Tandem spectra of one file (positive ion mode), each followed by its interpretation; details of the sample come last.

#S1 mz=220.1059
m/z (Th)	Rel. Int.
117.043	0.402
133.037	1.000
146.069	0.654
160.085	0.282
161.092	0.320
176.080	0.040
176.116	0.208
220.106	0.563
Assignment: Likely formula C9H15N3O2 ([M+Na]+, ion C9H15N3NaO2+). Class: Carboxylic acids and derivatives. Estimated probability 0.99. Observed at 37 s.
Assigned peaks: 117.043 C5H6N2Na+; 133.037 C5H6N2NaO+ (loss of C4H9NO); 146.069 C6H9N3Na+ (loss of C3H6O2); 160.085 C7H11N3Na+ (loss of C2H4O2); 176.080 C7H11N3NaO+ (loss of C2H4O); 176.116 C8H15N3Na+ (loss of CO2); 220.106 C9H15N3NaO2+ precursor
Candidates for C9H15N3O2 [M+Na]+, with the chance of each: 35% Hercynine, C[N+](C)(C)C(Cc1cnc[nH]1)C(=O)[O-]; 10% 2-[ethyl(methyl)amino]-3-(1H-imidazol-5-yl)propanoic acid, CCN(C)C(Cc1cnc[nH]1)C(=O)O; 55% other

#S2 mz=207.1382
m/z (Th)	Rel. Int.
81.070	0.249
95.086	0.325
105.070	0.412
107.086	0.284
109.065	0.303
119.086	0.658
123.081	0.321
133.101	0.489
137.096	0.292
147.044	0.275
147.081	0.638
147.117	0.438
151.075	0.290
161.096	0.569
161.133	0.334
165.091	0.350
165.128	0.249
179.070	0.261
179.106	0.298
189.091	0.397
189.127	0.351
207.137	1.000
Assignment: Composition C13H19O2+; not identified further. Estimated probability 1.00. Observed at 19 s.
Assigned peaks: 81.070 C6H9+; 95.086 C7H11+; 105.070 C8H9+; 107.086 C8H11+; 109.065 C7H9O+ (loss of C6H10O); 119.086 C9H11+ (loss of C4H8O2); 123.081 C8H11O+ (loss of C5H8O); 133.101 C10H13+ (loss of C3H6O2); 137.096 C9H13O+ (loss of C4H6O); 147.081 C10H11O+ (loss of C3H8O); 147.117 C11H15+ (loss of C2H4O2); 151.075 C9H11O2+ (loss of C4H8); 161.096 C11H13O+ (loss of C2H6O); 161.133 C12H17+ (loss of CH2O2); 165.091 C10H13O2+ (loss of C3H6); 165.128 C11H17O+ (loss of C2H2O); 179.106 C11H15O2+ (loss of C2H4); 189.127 C13H17O+ (loss of H2O); 207.137 C13H19O2+ precursor

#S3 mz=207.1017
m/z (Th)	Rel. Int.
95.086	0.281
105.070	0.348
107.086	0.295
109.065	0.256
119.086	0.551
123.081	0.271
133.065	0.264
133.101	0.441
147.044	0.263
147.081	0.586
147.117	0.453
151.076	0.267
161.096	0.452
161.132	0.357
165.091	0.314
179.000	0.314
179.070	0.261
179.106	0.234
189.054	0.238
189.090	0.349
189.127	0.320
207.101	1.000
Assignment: Composition C12H15O3+; not identified further. Estimated probability 1.00. Observed at 51 s.
Assigned peaks: 95.086 C7H11+; 105.070 C8H9+; 107.086 C8H11+; 109.065 C7H9O+ (loss of C5H6O2); 119.086 C9H11+ (loss of C3H4O3); 123.081 C8H11O+ (loss of C4H4O2); 133.065 C9H9O+ (loss of C3H6O2); 133.101 C10H13+ (loss of C2H2O3); 147.044 C9H7O2+ (loss of C3H8O); 147.081 C10H11O+ (loss of C2H4O2); 151.076 C9H11O2+ (loss of C3H4O); 161.096 C11H13O+ (loss of CH2O2); 165.091 C10H13O2+ (loss of C2H2O); 179.070 C10H11O3+ (loss of C2H4); 179.106 C11H15O2+ (loss of CO); 207.101 C12H15O3+ precursor

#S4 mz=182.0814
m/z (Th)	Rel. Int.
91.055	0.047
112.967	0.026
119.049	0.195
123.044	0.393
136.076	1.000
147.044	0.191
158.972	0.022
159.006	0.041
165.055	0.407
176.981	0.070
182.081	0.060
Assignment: Level 2: Tyrosine | C9H11NO3 | [M+H]+ | NC(Cc1ccc(O)cc1)C(=O)O. Class: Organic acids and derivatives > Carboxylic acids and derivatives. Observed at 56 s.
Assigned peaks: 91.055 C7H7+ (loss of C2H5NO3); 119.049 C8H7O+ (loss of CH5NO2); 123.044 C7H7O2+ (loss of C2H5NO); 136.076 C8H10NO+ (loss of CH2O2); 147.044 C9H7O2+ (loss of H2O + NH3); 165.055 C9H9O3+ (loss of NH3); 182.081 C9H12NO3+ precursor

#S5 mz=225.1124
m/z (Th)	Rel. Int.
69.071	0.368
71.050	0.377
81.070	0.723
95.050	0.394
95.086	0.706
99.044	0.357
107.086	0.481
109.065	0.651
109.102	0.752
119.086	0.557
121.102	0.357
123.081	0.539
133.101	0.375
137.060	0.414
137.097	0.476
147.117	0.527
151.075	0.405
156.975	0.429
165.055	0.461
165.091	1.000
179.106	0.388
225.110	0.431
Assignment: Composition C12H17O4+; not identified further. Estimated probability 1.00. Observed at 70 s.
Assigned peaks: 69.071 C5H9+; 71.050 C4H7O+; 81.070 C6H9+; 95.050 C6H7O+; 95.086 C7H11+; 99.044 C5H7O2+; 107.086 C8H11+; 109.065 C7H9O+; 109.102 C8H13+; 119.086 C9H11+; 121.102 C9H13+; 123.081 C8H11O+; 133.101 C10H13+ (loss of C2H4O4); 137.060 C8H9O2+ (loss of C4H8O2); 137.097 C9H13O+ (loss of C3H4O3); 147.117 C11H15+ (loss of CH2O4); 151.075 C9H11O2+ (loss of C3H6O2); 165.055 C9H9O3+ (loss of C3H8O); 165.091 C10H13O2+ (loss of C2H4O2)

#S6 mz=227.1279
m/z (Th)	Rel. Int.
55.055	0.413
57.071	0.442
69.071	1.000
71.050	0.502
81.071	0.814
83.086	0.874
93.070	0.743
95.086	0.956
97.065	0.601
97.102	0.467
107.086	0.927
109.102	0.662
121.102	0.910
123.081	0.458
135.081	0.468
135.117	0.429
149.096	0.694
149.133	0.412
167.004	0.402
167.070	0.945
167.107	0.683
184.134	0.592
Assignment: Likely formula C12H18O4 ([M+H]+, ion C12H19O4+). Estimated probability 0.95. Observed at 51 s.
Assigned peaks: 55.055 C4H7+; 57.071 C4H9+; 69.071 C5H9+; 71.050 C4H7O+; 81.071 C6H9+; 83.086 C6H11+; 93.070 C7H9+; 95.086 C7H11+; 97.065 C6H9O+; 97.102 C7H13+; 107.086 C8H11+; 109.102 C8H13+; 121.102 C9H13+; 123.081 C8H11O+; 135.081 C9H11O+ (loss of C3H8O3); 135.117 C10H15+ (loss of C2H4O4); 149.096 C10H13O+ (loss of C2H6O3); 149.133 C11H17+ (loss of CH2O4); 167.070 C9H11O3+ (loss of C3H8O); 167.107 C10H15O2+ (loss of C2H4O2)

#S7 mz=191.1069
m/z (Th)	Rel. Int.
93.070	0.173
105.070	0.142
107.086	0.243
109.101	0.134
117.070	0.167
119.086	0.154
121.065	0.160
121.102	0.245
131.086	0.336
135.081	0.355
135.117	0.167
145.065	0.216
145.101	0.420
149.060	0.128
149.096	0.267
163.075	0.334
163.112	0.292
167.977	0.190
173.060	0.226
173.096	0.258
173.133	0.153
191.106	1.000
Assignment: Composition C12H15O2+; not identified further. Estimated probability 1.00. Observed at 71 s.
Assigned peaks: 93.070 C7H9+ (loss of C5H6O2); 105.070 C8H9+ (loss of C4H6O2); 107.086 C8H11+ (loss of C4H4O2); 109.101 C8H13+ (loss of C4H2O2); 117.070 C9H9+ (loss of C3H6O2); 119.086 C9H11+ (loss of C3H4O2); 121.065 C8H9O+ (loss of C4H6O); 121.102 C9H13+ (loss of C3H2O2); 131.086 C10H11+ (loss of C2H4O2); 135.081 C9H11O+ (loss of C3H4O); 135.117 C10H15+ (loss of C2O2); 145.065 C10H9O+ (loss of C2H6O); 145.101 C11H13+ (loss of CH2O2); 149.060 C9H9O2+ (loss of C3H6); 149.096 C10H13O+ (loss of C2H2O); 163.075 C10H11O2+ (loss of C2H4); 163.112 C11H15O+ (loss of CO); 173.096 C12H13O+ (loss of H2O); 191.106 C12H15O2+ precursor

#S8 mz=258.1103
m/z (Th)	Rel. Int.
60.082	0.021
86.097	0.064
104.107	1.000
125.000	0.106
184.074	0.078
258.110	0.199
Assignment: C8H21NO6P, seen as [M]+. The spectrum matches Glycero-3-phosphocholine, C(C[N+](C)(C)C)OP(=O)(O)OCC(O)CO (MSI level 2). Belongs to Lipids and lipid-like molecules > Glycerophospholipids. Observed at 38 s.
Assigned peaks: 60.082 C3H10N+; 86.097 C5H12N+; 104.107 C5H14NO+; 125.000 C2H6O4P+; 184.074 C5H15NO4P+ (loss of C3H6O2); 258.110 C8H21NO6P+ precursor

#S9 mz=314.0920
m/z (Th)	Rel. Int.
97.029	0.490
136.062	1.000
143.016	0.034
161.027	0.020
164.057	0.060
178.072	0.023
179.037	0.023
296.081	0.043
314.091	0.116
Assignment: C11H15N5O4S, seen as [M+H]+. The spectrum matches 5'-Deoxy-5'-(methylsulfinyl)adenosine, CS(=O)CC1OC(n2cnc3c(N)ncnc32)C(O)C1O (MSI level 2). (Nucleosides, nucleotides, and analogues > 5'-deoxyribonucleosides). Observed at 44 s.
Assigned peaks: 97.029 C5H5O2+; 136.062 C5H6N5+ protonated adenine; 143.016 C6H7O2S+; 164.057 C6H6N5O+; 178.072 C7H8N5O+; 314.091 C11H16N5O4S+ precursor

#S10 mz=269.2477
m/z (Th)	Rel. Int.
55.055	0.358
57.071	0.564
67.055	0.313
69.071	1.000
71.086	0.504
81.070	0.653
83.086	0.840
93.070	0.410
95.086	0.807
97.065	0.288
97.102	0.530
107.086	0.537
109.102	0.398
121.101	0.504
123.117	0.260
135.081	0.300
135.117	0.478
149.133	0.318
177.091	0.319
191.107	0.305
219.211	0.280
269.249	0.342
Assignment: Composition C17H33O2+; not identified further. Estimated probability 1.00. Observed at 29 s.
Assigned peaks: 55.055 C4H7+; 57.071 C4H9+; 67.055 C5H7+; 69.071 C5H9+; 71.086 C5H11+; 81.070 C6H9+; 83.086 C6H11+; 93.070 C7H9+; 95.086 C7H11+; 97.065 C6H9O+; 97.102 C7H13+; 107.086 C8H11+; 109.102 C8H13+; 121.101 C9H13+; 123.117 C9H15+; 135.117 C10H15+; 219.211 C16H27+ (loss of CH6O2); 269.249 C17H33O2+ precursor

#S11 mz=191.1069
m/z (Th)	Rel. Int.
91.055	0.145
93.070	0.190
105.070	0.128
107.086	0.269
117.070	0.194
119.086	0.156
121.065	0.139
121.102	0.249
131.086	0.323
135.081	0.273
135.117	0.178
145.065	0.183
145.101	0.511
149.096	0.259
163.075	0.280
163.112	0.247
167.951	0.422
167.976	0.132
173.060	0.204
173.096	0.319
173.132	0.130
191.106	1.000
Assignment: Composition C12H15O2+; not identified further. Estimated probability 1.00. Observed at 10 s.
Assigned peaks: 91.055 C7H7+; 93.070 C7H9+ (loss of C5H6O2); 105.070 C8H9+ (loss of C4H6O2); 107.086 C8H11+ (loss of C4H4O2); 117.070 C9H9+ (loss of C3H6O2); 119.086 C9H11+ (loss of C3H4O2); 121.065 C8H9O+ (loss of C4H6O); 121.102 C9H13+ (loss of C3H2O2); 131.086 C10H11+ (loss of C2H4O2); 135.081 C9H11O+ (loss of C3H4O); 135.117 C10H15+ (loss of C2O2); 145.065 C10H9O+ (loss of C2H6O); 145.101 C11H13+ (loss of CH2O2); 149.096 C10H13O+ (loss of C2H2O); 163.075 C10H11O2+ (loss of C2H4); 163.112 C11H15O+ (loss of CO); 173.096 C12H13O+ (loss of H2O); 191.106 C12H15O2+ precursor

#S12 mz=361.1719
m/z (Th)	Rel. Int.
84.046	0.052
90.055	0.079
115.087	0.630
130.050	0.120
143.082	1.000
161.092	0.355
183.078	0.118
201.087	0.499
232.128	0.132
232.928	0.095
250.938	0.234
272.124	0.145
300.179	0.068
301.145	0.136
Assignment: Likely formula C14H24N4O7 ([M+H]+, ion C14H25N4O7+). Class: Carboxylic acids and derivatives. Estimated probability 0.98. Observed at 56 s.
Assigned peaks: 84.046 C4H6NO+; 90.055 C3H8NO2+; 115.087 C5H11N2O+; 130.050 C5H8NO3+; 143.082 C6H11N2O2+; 161.092 C6H13N2O3+; 183.078 C8H11N2O3+; 201.087 C8H13N2O4+
Candidates for C14H24N4O7 [M+H]+, with the chance of each: 15% CC(NC(=O)C(C)NC(=O)C(C)NC(=O)CCC(N)C(=O)O)C(=O)O (in silico); 85% other

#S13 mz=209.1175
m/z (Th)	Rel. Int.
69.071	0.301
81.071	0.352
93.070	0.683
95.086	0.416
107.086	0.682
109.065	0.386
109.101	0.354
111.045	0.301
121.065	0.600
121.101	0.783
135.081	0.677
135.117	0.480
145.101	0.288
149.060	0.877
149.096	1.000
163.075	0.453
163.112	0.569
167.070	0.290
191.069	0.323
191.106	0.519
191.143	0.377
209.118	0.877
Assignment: Composition C12H17O3+; not identified further. Estimated probability 0.99. Observed at 62 s.
Assigned peaks: 69.071 C5H9+; 81.071 C6H9+; 93.070 C7H9+; 95.086 C7H11+; 107.086 C8H11+; 109.065 C7H9O+; 109.101 C8H13+; 111.045 C6H7O2+ (loss of C6H10O); 121.065 C8H9O+ (loss of C4H8O2); 121.101 C9H13+ (loss of C3H4O3); 135.081 C9H11O+ (loss of C3H6O2); 135.117 C10H15+ (loss of C2H2O3); 145.101 C11H13+ (loss of CH2O2 + H2O); 149.060 C9H9O2+ (loss of C3H8O); 149.096 C10H13O+ (loss of C2H4O2); 163.075 C10H11O2+ (loss of C2H6O); 163.112 C11H15O+ (loss of CH2O2); 191.106 C12H15O2+ (loss of H2O); 209.118 C12H17O3+ precursor

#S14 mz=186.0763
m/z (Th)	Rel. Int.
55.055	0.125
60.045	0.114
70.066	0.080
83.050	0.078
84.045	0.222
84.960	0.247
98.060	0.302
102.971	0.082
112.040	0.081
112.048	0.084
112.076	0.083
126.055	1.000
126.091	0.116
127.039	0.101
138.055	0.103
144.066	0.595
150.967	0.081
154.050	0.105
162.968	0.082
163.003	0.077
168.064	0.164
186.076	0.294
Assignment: Composition C8H12NO4+; not identified further. Estimated probability 0.99. Observed at 25 s.
Assigned peaks: 55.055 C4H7+; 60.045 C2H6NO+; 70.066 C4H8N+; 83.050 C5H7O+; 84.045 C4H6NO+; 98.060 C5H8NO+ (loss of C3H4O3); 112.040 C5H6NO2+ (loss of C3H6O2); 112.076 C6H10NO+ (loss of C2H2O3); 126.055 C6H8NO2+ (loss of C2H4O2); 127.039 C6H7O3+ (loss of C2H5NO); 138.055 C7H8NO2+ (loss of CH4O2); 144.066 C6H10NO3+ (loss of C2H2O); 154.050 C7H8NO3+ (loss of CH4O); 186.076 C8H12NO4+ precursor

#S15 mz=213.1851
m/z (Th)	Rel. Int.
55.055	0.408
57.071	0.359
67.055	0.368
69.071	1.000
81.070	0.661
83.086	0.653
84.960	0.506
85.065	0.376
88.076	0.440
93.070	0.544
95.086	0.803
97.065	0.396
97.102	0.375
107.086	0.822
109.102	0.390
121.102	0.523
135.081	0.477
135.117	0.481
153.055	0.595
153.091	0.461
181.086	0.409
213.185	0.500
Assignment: Likely formula C13H24O2 ([M+H]+, ion C13H25O2+). Estimated probability 0.98. Observed at 12 s.
Assigned peaks: 55.055 C4H7+; 57.071 C4H9+; 67.055 C5H7+; 69.071 C5H9+; 81.070 C6H9+; 83.086 C6H11+; 85.065 C5H9O+; 93.070 C7H9+; 95.086 C7H11+; 97.065 C6H9O+; 97.102 C7H13+; 107.086 C8H11+; 109.102 C8H13+; 135.117 C10H15+ (loss of C3H10O2); 213.185 C13H25O2+ precursor

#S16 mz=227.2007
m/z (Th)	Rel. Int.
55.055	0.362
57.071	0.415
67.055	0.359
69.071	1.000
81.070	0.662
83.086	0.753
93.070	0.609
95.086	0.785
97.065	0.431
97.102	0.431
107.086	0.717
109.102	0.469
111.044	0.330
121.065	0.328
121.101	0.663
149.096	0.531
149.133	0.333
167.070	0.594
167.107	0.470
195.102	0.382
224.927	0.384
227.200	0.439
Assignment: Likely formula C14H26O2 ([M+H]+, ion C14H27O2+). Estimated probability 0.98. Observed at 33 s.
Assigned peaks: 55.055 C4H7+; 57.071 C4H9+; 67.055 C5H7+; 69.071 C5H9+; 81.070 C6H9+; 83.086 C6H11+; 93.070 C7H9+; 95.086 C7H11+; 97.065 C6H9O+; 97.102 C7H13+; 107.086 C8H11+; 109.102 C8H13+; 121.101 C9H13+; 149.133 C11H17+ (loss of C3H10O2); 227.200 C14H27O2+ precursor

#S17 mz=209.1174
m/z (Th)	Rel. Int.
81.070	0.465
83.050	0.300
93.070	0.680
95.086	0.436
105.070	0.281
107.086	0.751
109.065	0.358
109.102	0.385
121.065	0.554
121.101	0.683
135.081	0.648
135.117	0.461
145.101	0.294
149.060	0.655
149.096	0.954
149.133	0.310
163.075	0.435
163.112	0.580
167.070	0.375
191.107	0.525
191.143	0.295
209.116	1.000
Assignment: Composition C12H17O3+; not identified further. Estimated probability 0.99. Observed at 26 s.
Assigned peaks: 81.070 C6H9+; 83.050 C5H7O+; 93.070 C7H9+; 95.086 C7H11+; 105.070 C8H9+; 107.086 C8H11+; 109.065 C7H9O+; 109.102 C8H13+; 121.065 C8H9O+ (loss of C4H8O2); 121.101 C9H13+ (loss of C3H4O3); 135.081 C9H11O+ (loss of C3H6O2); 135.117 C10H15+ (loss of C2H2O3); 145.101 C11H13+ (loss of CH2O2 + H2O); 149.060 C9H9O2+ (loss of C3H8O); 149.096 C10H13O+ (loss of C2H4O2); 163.075 C10H11O2+ (loss of C2H6O); 163.112 C11H15O+ (loss of CH2O2); 167.070 C9H11O3+ (loss of C3H6); 191.107 C12H15O2+ (loss of H2O); 209.116 C12H17O3+ precursor

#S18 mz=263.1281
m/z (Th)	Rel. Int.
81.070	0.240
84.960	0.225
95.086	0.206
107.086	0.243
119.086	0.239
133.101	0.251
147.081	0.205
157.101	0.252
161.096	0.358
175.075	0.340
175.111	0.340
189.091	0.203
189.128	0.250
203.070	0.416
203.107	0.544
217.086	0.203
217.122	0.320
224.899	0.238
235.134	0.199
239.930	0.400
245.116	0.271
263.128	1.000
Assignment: Composition C15H19O4+; not identified further. Estimated probability 1.00. Observed at 10 s.
Assigned peaks: 81.070 C6H9+; 95.086 C7H11+; 107.086 C8H11+; 119.086 C9H11+; 133.101 C10H13+; 147.081 C10H11O+; 157.101 C12H13+; 161.096 C11H13O+; 175.075 C11H11O2+ (loss of C4H8O2); 189.091 C12H13O2+ (loss of C3H6O2); 189.128 C13H17O+ (loss of C2H2O3); 203.107 C13H15O2+ (loss of C2H4O2); 217.086 C13H13O3+ (loss of C2H6O); 217.122 C14H17O2+ (loss of CH2O2); 235.134 C14H19O3+ (loss of CO); 263.128 C15H19O4+ precursor

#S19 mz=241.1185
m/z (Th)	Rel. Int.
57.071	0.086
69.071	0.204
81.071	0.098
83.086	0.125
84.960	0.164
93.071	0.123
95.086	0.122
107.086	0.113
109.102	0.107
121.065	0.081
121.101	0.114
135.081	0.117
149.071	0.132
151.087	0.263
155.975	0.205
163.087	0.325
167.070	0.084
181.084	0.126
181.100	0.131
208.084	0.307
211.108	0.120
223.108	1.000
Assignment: Ion formula probably C11H17N2O4+. Estimated probability 0.65. Observed at 6 s.
Assigned peaks: 57.071 C4H9+; 69.071 C5H9+; 81.071 C6H9+; 83.086 C6H11+; 93.071 C7H9+; 95.086 C7H11+; 107.086 C8H11+; 109.102 C8H13+; 121.065 C8H9O+; 121.101 C9H13+; 135.081 C9H11O+; 149.071 C8H9N2O+ (loss of C3H8O3); 151.087 C8H11N2O+ (loss of C3H6O3); 163.087 C9H11N2O+ (loss of C2H6O3); 167.070 C9H11O3+ (loss of C2H6N2O); 208.084 C10H12N2O3+•; 211.108 C10H15N2O3+ (loss of CH2O); 223.108 C11H15N2O3+ (loss of H2O)

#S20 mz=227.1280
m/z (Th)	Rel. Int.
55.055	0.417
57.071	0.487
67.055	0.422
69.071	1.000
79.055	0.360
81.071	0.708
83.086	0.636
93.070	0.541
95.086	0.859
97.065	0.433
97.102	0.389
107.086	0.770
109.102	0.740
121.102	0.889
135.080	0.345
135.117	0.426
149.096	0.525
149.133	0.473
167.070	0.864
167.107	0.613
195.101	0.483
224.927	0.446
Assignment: Likely formula C12H18O4 ([M+H]+, ion C12H19O4+). Estimated probability 0.96. Observed at 26 s.
Assigned peaks: 55.055 C4H7+; 57.071 C4H9+; 67.055 C5H7+; 69.071 C5H9+; 79.055 C6H7+; 81.071 C6H9+; 83.086 C6H11+; 93.070 C7H9+; 95.086 C7H11+; 97.065 C6H9O+; 97.102 C7H13+; 107.086 C8H11+; 109.102 C8H13+; 121.102 C9H13+; 135.080 C9H11O+ (loss of C3H8O3); 135.117 C10H15+ (loss of C2H4O4); 149.096 C10H13O+ (loss of C2H6O3); 149.133 C11H17+ (loss of CH2O4); 167.070 C9H11O3+ (loss of C3H8O); 167.107 C10H15O2+ (loss of C2H4O2); 195.101 C11H15O3+ (loss of CH4O)

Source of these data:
Source given for the study: environmental samples
Method: laboratory 7
Material: algae extract
Extract: PPL solid-phase extraction
Data set: DOM LC-MS/MS Interlab Comparison 2020 COMPILED Dataset
Tags: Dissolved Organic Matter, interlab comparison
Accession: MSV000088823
